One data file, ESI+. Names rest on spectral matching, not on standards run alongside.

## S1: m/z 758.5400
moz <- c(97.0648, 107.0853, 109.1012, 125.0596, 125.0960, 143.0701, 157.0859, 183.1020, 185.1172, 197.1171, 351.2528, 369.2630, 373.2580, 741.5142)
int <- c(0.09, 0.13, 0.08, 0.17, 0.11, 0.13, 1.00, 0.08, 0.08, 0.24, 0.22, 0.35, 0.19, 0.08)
assignment <- c("C6H9O+", "C8H11+", "C8H13+", "C7H9O2+", "C8H13O+", "C7H11O3+", "C8H13O3+", "C10H15O3+", "C10H17O3+", "C11H17O3+", "C21H35O4+", "C21H37O5+", "C20H37O6+", "C41H73O11+")
Which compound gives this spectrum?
C41H76NO11+; most likely C41H72O11 as [M+NH4]+. No structure assigned. (p = 0.94). Elutes at 6.7 min.

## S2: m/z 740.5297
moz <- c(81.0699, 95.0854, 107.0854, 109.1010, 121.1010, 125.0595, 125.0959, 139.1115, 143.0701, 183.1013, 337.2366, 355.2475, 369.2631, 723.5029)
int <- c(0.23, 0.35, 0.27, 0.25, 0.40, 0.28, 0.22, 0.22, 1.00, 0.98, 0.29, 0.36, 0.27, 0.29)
assignment <- c("C6H9+", "C7H11+", "C8H11+", "C8H13+", "C9H13+", "C7H9O2+", "C8H13O+", "C9H15O+", "C7H11O3+", "C10H15O3+", "C20H33O4+", "C20H35O5+", "C21H37O5+", "C41H71O10+")
What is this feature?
C41H74NO10+; most likely C41H70O10 as [M+NH4]+. No structure assigned. (p = 0.99). Elutes at 7.7 min.

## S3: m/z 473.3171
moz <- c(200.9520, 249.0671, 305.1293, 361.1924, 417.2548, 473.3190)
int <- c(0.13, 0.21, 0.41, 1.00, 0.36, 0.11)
assignment <- c(NA, "C13H14O3P+", "C17H22O3P+", "C21H30O3P+", "C25H38O3P+", "C29H46O3P+ (precursor)")
Annotation?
C29H46O3P+; most likely C29H45O3P as [M+H]+. No structure assigned. (p = 0.92). Elutes at 7.3 min.
Structure candidates for C29H45O3P [M+H]+, most likely first: CC(C)(C)c1ccc(OP(C)(=O)Oc2ccc(C(C)(C)C)cc2C(C)(C)C)c(C(C)(C)C)c1 0.25; bis(2,4-ditert-butylphenyl) methyl phosphite, COP(Oc1ccc(C(C)(C)C)cc1C(C)(C)C)Oc1ccc(C(C)(C)C)cc1C(C)(C)C 0.14; Cc1cc(C(C)(C)C)c(OP(O)Oc2ccc(C(C)(C)C)cc2C(C)(C)C)c(C(C)(C)C)c1 0.11; not listed 0.50

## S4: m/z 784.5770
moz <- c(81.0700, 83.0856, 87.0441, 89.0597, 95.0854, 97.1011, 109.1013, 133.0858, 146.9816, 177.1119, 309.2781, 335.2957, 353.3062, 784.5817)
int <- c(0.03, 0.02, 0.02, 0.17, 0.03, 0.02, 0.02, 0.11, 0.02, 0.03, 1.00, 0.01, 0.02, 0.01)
assignment <- c(NA, NA, NA, "C4H9O2+", NA, NA, NA, "C6H13O3+", NA, NA, "C20H37O2+", NA, NA, "C40H82NO13+ (precursor)")
What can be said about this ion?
C40H82NO13+; most likely C40H78O13 as [M+NH4]+. No structure assigned. (p = 0.98). Elutes at 6.7 min.
Structure candidates for C40H78O13 [M+NH4]+, most likely first: CCCCCCCCC=CCCCCCCCC(=O)OCCOCCOCCOCCOCCOCCOCCOCCOCCOCCOCCO (in silico) 0.20; not listed 0.80

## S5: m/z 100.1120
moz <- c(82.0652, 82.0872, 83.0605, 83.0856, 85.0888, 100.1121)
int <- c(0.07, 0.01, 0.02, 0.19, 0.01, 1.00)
assignment <- c(NA, NA, NA, "C6H11+", NA, "C6H14N+ (precursor)")
Annotation?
The ion is C6H14N+. (p = 1.00). Elutes at 7.1 min.

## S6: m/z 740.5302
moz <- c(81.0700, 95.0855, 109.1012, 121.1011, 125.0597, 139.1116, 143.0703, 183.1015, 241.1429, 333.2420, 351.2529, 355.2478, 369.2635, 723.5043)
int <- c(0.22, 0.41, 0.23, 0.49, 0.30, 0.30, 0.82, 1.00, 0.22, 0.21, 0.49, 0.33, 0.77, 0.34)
assignment <- c("C6H9+", "C7H11+", "C8H13+", "C9H13+", "C7H9O2+", "C9H15O+", "C7H11O3+", "C10H15O3+", "C13H21O4+", "C21H33O3+", "C21H35O4+", "C20H35O5+", "C21H37O5+", "C41H71O10+")
What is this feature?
C41H74NO10+; most likely C41H70O10 as [M+NH4]+. No structure assigned. (p = 0.97). Elutes at 7.2 min.

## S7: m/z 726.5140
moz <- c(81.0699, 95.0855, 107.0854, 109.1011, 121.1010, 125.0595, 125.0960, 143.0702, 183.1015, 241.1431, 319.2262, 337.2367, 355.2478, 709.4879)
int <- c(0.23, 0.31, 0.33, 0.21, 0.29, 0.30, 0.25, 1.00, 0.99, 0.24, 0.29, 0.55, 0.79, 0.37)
assignment <- c("C6H9+", "C7H11+", "C8H11+", "C8H13+", "C9H13+", "C7H9O2+", "C8H13O+", "C7H11O3+", "C10H15O3+", "C13H21O4+", "C20H31O3+", "C20H33O4+", "C20H35O5+", "C40H69O10+")
What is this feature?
The ion is C40H72NO10+. (p = 0.98). Elutes at 7.0 min.

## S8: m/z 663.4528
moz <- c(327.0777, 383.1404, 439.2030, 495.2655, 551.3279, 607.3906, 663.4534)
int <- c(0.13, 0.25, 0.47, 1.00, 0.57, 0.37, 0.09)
assignment <- c(NA, "C22H24O4P+", "C26H32O4P+", "C30H40O4P+", "C34H48O4P+", "C38H56O4P+", "C42H64O4P+ (precursor)")
Which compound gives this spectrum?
Putatively Tris(2,4-di-tert-butylphenyl)phosphate (C42H63O4P, [M+H]+): P(=O)(Oc1ccc(C(C)(C)C)cc1C(C)(C)C)(Oc1ccc(C(C)(C)C)cc1C(C)(C)C)Oc1ccc(C(C)(C)C)cc1C(C)(C)C. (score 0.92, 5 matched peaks). Elutes at 8.6 min.

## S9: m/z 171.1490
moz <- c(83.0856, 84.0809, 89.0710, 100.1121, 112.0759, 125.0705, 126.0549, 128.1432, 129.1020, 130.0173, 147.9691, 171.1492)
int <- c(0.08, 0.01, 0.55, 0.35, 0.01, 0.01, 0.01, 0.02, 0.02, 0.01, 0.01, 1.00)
assignment <- c("C6H11+", NA, "C3H9N2O+", "C6H14N+", NA, NA, NA, NA, "C6H13N2O+", NA, NA, "C9H19N2O+ (precursor)")
Identity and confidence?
C9H19N2O+; most likely C9H18N2O as [M+H]+. No structure assigned. (p = 0.98). Elutes at 7.1 min.
Structure candidates for C9H18N2O [M+H]+, most likely first: 1-Cyclohexyl-3-ethylurea, CCNC(=O)NC1CCCCC1 0.24; 2-amino-N-cyclohexylpropanamide, CC(N)C(=O)NC1CCCCC1 0.07; not listed 0.69

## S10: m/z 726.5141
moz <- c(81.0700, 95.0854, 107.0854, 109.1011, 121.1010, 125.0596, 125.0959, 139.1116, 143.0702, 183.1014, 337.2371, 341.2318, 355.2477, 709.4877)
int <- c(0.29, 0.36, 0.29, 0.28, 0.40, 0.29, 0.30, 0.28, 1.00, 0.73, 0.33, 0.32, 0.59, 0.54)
assignment <- c("C6H9+", "C7H11+", "C8H11+", "C8H13+", "C9H13+", "C7H9O2+", "C8H13O+", "C9H15O+", "C7H11O3+", "C10H15O3+", "C20H33O4+", "C19H33O5+", "C20H35O5+", "C40H69O10+")
Best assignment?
The ion is C40H72NO10+. (p = 0.99). Elutes at 7.5 min.

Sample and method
Organism or sample type: Homo sapiens
Mass spectrometer: Q Exactive
Clinical group: no disease reported
Method: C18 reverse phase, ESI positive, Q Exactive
Material: tooth powder
Extract: methanol-water (1:1)
Study: phase2 1000 teeth
